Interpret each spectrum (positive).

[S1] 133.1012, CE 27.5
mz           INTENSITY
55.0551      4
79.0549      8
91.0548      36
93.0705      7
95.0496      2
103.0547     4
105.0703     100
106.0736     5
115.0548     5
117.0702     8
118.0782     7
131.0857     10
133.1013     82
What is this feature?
Ion formula C10H13+; adduct and structure open. Likely class: Benzene and substituted derivatives. Estimated probability 1.00.
Assigned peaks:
133.1013 C10H13+ precursor
117.0702 C9H9+ (CH4 lost)
105.0703 C8H9+ (C2H4 lost)
103.0547 C8H7+ (C2H6 lost)
93.0705 C7H9+ (C3H4 lost)
91.0548 C7H7+ (C3H6 lost)
79.0549 C6H7+ (C4H6 lost)
55.0551 C4H7+ (C6H6 lost)

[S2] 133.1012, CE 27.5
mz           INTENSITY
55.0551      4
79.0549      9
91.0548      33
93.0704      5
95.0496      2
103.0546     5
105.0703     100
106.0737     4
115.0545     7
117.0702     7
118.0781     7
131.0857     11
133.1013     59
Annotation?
Ion formula C10H13+; adduct and structure open. Estimated probability 1.00.
Assigned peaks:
133.1013 C10H13+ precursor
117.0702 C9H9+ (CH4 lost)
105.0703 C8H9+ (C2H4 lost)
103.0546 C8H7+ (C2H6 lost)
93.0704 C7H9+ (C3H4 lost)
91.0548 C7H7+ (C3H6 lost)
79.0549 C6H7+ (C4H6 lost)
55.0551 C4H7+ (C6H6 lost)

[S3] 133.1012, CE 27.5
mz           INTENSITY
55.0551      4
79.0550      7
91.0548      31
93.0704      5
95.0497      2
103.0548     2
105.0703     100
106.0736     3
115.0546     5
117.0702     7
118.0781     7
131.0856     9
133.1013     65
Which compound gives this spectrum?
Ion formula C10H13+; adduct and structure open. Estimated probability 1.00.
Assigned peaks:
133.1013 C10H13+ precursor
117.0702 C9H9+ (CH4 lost)
105.0703 C8H9+ (C2H4 lost)
93.0704 C7H9+ (C3H4 lost)
91.0548 C7H7+ (C3H6 lost)
79.0550 C6H7+ (C4H6 lost)
55.0551 C4H7+ (C6H6 lost)

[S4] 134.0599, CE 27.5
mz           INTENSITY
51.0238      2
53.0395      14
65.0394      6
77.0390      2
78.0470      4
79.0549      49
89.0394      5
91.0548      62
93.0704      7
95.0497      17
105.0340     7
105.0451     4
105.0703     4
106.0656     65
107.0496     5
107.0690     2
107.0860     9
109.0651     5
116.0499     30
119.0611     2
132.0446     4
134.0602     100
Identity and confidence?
C8H8NO+; most likely C8H7NO as [M+H]+. No structure assigned. Likely class: Benzene and substituted derivatives. Estimated probability 0.78.
Assigned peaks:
134.0602 C8H8NO+ precursor
116.0499 C8H6N+ (H2O lost)
107.0496 C7H7O+ (HCN lost)
106.0656 C7H8N+ (CO lost)
105.0340 C7H5O+ (CH3N lost)
95.0497 C6H7O+ (C2HN lost)
91.0548 C7H7+ (HNCO lost)
89.0394 C7H5+ (CH3NO lost)
79.0549 C6H7+ (C2HNO lost)
65.0394 C5H5+ (C3H3NO lost)
53.0395 C4H5+ (C4H3NO lost)
Possible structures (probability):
2-tolyl isocyanate, Cc1ccccc1N=C=O as [M+H]+ 39%
N-Methylanthranilic Acid, CNc1ccccc1C(=O)O as [M+H-H2O]+ 6%
4-tolyl isocyanate, Cc1ccc(N=C=O)cc1 as [M+H]+ 4%
something else 51%

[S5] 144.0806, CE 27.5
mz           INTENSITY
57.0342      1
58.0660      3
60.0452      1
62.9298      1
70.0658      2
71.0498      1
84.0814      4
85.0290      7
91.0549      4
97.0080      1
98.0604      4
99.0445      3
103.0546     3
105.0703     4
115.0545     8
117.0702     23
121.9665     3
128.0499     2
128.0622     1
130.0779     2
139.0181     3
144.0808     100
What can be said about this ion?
Ion formula C10H10N+; adduct and structure open. Estimated probability 1.00.
Assigned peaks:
144.0808 C10H10N+ precursor
128.0499 C9H6N+ (CH4 lost)
117.0702 C9H9+ (HCN lost)
115.0545 C9H7+ (CH3N lost)
105.0703 C8H9+ (C2HN lost)
103.0546 C8H7+ (C2H3N lost)
91.0549 C7H7+ (C3H3N lost)

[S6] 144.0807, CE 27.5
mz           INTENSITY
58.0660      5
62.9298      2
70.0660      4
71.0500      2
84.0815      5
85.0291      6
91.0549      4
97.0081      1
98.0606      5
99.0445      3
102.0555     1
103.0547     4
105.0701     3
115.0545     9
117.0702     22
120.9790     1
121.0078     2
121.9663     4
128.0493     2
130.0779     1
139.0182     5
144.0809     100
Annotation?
Ion formula C10H10N+; adduct and structure open. Estimated probability 0.98.
Assigned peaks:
144.0809 C10H10N+ precursor
128.0493 C9H6N+ (CH4 lost)
117.0702 C9H9+ (HCN lost)
115.0545 C9H7+ (CH3N lost)
105.0701 C8H9+ (C2HN lost)
103.0547 C8H7+ (C2H3N lost)
91.0549 C7H7+ (C3H3N lost)

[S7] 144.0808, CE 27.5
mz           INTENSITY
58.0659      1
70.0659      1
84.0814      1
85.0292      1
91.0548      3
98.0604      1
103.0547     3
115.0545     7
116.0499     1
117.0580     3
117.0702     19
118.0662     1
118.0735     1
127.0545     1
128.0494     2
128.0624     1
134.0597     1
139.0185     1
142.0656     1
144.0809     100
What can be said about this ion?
Ion formula C10H10N+; adduct and structure open. Estimated probability 0.99.
Assigned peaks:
144.0809 C10H10N+ precursor
128.0494 C9H6N+ (CH4 lost)
127.0545 C10H7+ (NH3 lost)
117.0702 C9H9+ (HCN lost)
117.0580 C8H7N+•
115.0545 C9H7+ (CH3N lost)
103.0547 C8H7+ (C2H3N lost)
91.0548 C7H7+ (C3H3N lost)

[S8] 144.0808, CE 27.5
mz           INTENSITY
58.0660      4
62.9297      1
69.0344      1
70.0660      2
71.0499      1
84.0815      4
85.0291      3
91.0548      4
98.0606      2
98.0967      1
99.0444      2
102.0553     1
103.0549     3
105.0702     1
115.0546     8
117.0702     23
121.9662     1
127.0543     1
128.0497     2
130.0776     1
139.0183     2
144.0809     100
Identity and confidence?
Ion formula C10H10N+; adduct and structure open. Estimated probability 1.00.
Assigned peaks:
144.0809 C10H10N+ precursor
128.0497 C9H6N+ (CH4 lost)
117.0702 C9H9+ (HCN lost)
115.0546 C9H7+ (CH3N lost)
105.0702 C8H9+ (C2HN lost)
103.0549 C8H7+ (C2H3N lost)
91.0548 C7H7+ (C3H3N lost)

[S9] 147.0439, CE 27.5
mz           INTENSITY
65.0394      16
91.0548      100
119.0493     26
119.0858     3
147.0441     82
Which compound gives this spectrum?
Ion formula C9H7O2+; adduct and structure open. Estimated probability 1.00.
Assigned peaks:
147.0441 C9H7O2+ precursor
119.0493 C8H7O+ (CO lost)
91.0548 C7H7+ (C2O2 lost)
65.0394 C5H5+ (C4H2O2 lost)

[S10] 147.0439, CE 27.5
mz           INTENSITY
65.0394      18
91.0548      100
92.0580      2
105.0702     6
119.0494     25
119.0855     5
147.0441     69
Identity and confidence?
Ion formula C9H7O2+; adduct and structure open. Estimated probability 1.00.
Assigned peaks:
147.0441 C9H7O2+ precursor
119.0494 C8H7O+ (CO lost)
91.0548 C7H7+ (C2O2 lost)
65.0394 C5H5+ (C4H2O2 lost)

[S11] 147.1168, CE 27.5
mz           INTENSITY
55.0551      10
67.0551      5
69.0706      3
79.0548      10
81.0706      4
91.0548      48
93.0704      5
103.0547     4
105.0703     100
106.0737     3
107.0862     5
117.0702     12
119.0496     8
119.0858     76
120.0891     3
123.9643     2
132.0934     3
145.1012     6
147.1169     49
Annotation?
Ion formula C11H15+; adduct and structure open. Estimated probability 1.00.
Assigned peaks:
147.1169 C11H15+ precursor
119.0858 C9H11+ (C2H4 lost)
117.0702 C9H9+ (C2H6 lost)
107.0862 C8H11+ (C3H4 lost)
105.0703 C8H9+ (C3H6 lost)
103.0547 C8H7+ (C3H8 lost)
93.0704 C7H9+ (C4H6 lost)
91.0548 C7H7+ (C4H8 lost)
79.0548 C6H7+ (C5H8 lost)
67.0551 C5H7+ (C6H8 lost)
55.0551 C4H7+ (C7H8 lost)

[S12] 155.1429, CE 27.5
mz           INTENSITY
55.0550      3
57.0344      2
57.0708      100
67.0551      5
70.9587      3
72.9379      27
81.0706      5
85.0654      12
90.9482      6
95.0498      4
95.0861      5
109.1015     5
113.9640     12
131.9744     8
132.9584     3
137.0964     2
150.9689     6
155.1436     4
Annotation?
C10H19O+; most likely C10H18O as [M+H]+. No structure assigned. Estimated probability 0.97.
Assigned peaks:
155.1436 C10H19O+ precursor
109.1015 C8H13+ (C2H6O lost)
95.0861 C7H11+ (C3H8O lost)
85.0654 C5H9O+ (C5H10 lost)
81.0706 C6H9+ (C4H10O lost)
67.0551 C5H7+ (C5H12O lost)
57.0708 C4H9+ (C6H10O lost)

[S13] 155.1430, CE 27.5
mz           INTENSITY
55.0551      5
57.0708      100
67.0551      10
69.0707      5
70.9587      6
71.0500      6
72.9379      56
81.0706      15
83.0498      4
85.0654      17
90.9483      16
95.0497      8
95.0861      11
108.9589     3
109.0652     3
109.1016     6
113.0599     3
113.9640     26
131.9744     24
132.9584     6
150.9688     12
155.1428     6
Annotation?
C10H19O+; most likely C10H18O as [M+H]+. No structure assigned. Estimated probability 0.98.
Assigned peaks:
155.1428 C10H19O+ precursor
109.1016 C8H13+ (C2H6O lost)
95.0861 C7H11+ (C3H8O lost)
85.0654 C5H9O+ (C5H10 lost)
81.0706 C6H9+ (C4H10O lost)
71.0500 C4H7O+ (C6H12 lost)
69.0707 C5H9+ (C5H10O lost)
67.0551 C5H7+ (C5H12O lost)
57.0708 C4H9+ (C6H10O lost)
55.0551 C4H7+ (C6H12O lost)

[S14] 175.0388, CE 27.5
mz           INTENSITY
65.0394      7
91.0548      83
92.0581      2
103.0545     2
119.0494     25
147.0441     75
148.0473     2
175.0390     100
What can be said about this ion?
Ion formula C10H7O3+; adduct and structure open. Estimated probability 1.00.
Assigned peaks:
175.0390 C10H7O3+ precursor
147.0441 C9H7O2+ (CO lost)
119.0494 C8H7O+ (C2O2 lost)
91.0548 C7H7+ (C3O3 lost)

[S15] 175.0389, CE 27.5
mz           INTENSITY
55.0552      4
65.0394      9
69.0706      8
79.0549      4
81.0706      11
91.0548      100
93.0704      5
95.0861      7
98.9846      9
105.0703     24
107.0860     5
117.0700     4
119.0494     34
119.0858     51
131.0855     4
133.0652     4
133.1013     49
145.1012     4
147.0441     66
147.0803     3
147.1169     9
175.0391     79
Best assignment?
Ion formula C10H7O3+; adduct and structure open. Estimated probability 0.91.
Assigned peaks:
175.0391 C10H7O3+ precursor
147.0441 C9H7O2+ (CO lost)
119.0494 C8H7O+ (C2O2 lost)
91.0548 C7H7+ (C3O3 lost)

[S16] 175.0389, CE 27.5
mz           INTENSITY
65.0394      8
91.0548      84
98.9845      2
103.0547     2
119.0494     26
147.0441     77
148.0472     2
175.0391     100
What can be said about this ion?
Ion formula C10H7O3+; adduct and structure open. Estimated probability 1.00.
Assigned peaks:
175.0391 C10H7O3+ precursor
147.0441 C9H7O2+ (CO lost)
119.0494 C8H7O+ (C2O2 lost)
91.0548 C7H7+ (C3O3 lost)

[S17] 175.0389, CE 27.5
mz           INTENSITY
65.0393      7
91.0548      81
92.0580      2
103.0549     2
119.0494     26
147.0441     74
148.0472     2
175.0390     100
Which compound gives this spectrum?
Ion formula C10H7O3+; adduct and structure open. Estimated probability 1.00.
Assigned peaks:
175.0390 C10H7O3+ precursor
147.0441 C9H7O2+ (CO lost)
119.0494 C8H7O+ (C2O2 lost)
91.0548 C7H7+ (C3O3 lost)

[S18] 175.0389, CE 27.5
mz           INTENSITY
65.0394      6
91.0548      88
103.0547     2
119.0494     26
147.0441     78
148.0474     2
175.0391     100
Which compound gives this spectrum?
Ion formula C10H7O3+; adduct and structure open. Estimated probability 1.00.
Assigned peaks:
175.0391 C10H7O3+ precursor
147.0441 C9H7O2+ (CO lost)
119.0494 C8H7O+ (C2O2 lost)
91.0548 C7H7+ (C3O3 lost)

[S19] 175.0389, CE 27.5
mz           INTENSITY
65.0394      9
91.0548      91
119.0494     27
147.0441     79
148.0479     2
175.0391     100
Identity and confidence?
Ion formula C10H7O3+; adduct and structure open. Estimated probability 1.00.
Assigned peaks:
175.0391 C10H7O3+ precursor
147.0441 C9H7O2+ (CO lost)
119.0494 C8H7O+ (C2O2 lost)
91.0548 C7H7+ (C3O3 lost)

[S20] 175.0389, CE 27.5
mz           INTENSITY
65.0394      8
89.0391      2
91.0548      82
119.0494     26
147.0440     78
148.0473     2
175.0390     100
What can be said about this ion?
Ion formula C10H7O3+; adduct and structure open. Estimated probability 1.00.
Assigned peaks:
175.0390 C10H7O3+ precursor
147.0440 C9H7O2+ (CO lost)
119.0494 C8H7O+ (C2O2 lost)
91.0548 C7H7+ (C3O3 lost)

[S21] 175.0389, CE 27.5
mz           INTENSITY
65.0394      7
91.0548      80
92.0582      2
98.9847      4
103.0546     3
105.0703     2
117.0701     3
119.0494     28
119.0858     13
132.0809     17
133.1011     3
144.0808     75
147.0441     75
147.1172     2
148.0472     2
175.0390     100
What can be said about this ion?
Ion formula C10H7O3+; adduct and structure open. Estimated probability 1.00.
Assigned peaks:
175.0390 C10H7O3+ precursor
147.0441 C9H7O2+ (CO lost)
119.0494 C8H7O+ (C2O2 lost)
91.0548 C7H7+ (C3O3 lost)
Possible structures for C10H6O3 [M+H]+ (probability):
O=c1cc2c3c(cccc3o1)CO2 6%
6H-furo[3,4-g][1]benzofuran-8-one, O=C1OCc2ccc3ccoc3c21 6%
O=c1ccc2ccccc(=O)c2o1 (in silico) 5%
something else 83%

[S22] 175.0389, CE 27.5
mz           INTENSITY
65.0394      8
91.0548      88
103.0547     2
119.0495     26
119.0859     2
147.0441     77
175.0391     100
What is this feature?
Ion formula C10H7O3+; adduct and structure open. Estimated probability 1.00.
Assigned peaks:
175.0391 C10H7O3+ precursor
147.0441 C9H7O2+ (CO lost)
119.0495 C8H7O+ (C2O2 lost)
91.0548 C7H7+ (C3O3 lost)

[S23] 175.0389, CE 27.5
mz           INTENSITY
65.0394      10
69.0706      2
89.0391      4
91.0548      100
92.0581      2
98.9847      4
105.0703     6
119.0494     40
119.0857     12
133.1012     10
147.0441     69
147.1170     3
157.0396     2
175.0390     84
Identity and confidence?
Ion formula C10H7O3+; adduct and structure open. Estimated probability 1.00.
Assigned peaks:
175.0390 C10H7O3+ precursor
147.0441 C9H7O2+ (CO lost)
119.0494 C8H7O+ (C2O2 lost)
91.0548 C7H7+ (C3O3 lost)
89.0391 C7H5+ (C3H2O3 lost)

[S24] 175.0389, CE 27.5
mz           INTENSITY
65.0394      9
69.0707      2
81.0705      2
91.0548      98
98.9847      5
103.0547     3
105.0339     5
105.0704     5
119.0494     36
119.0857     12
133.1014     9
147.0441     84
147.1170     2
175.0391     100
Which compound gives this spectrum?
Ion formula C10H7O3+; adduct and structure open. Estimated probability 1.00.
Assigned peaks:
175.0391 C10H7O3+ precursor
147.0441 C9H7O2+ (CO lost)
119.0494 C8H7O+ (C2O2 lost)
105.0339 C7H5O+ (C3H2O2 lost)
91.0548 C7H7+ (C3O3 lost)

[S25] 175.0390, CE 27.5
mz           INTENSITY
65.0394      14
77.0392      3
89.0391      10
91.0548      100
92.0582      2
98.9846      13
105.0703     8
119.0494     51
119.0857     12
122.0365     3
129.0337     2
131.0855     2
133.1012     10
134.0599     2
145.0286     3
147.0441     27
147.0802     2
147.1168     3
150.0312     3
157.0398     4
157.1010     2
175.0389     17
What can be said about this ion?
Ion formula C10H7O3+; adduct and structure open. Estimated probability 1.00.
Assigned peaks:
175.0389 C10H7O3+ precursor
147.0441 C9H7O2+ (CO lost)
119.0494 C8H7O+ (C2O2 lost)
91.0548 C7H7+ (C3O3 lost)
89.0391 C7H5+ (C3H2O3 lost)

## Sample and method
Study organism: Citrus trifoliata
Mass spectrometer: Q Exactive
Data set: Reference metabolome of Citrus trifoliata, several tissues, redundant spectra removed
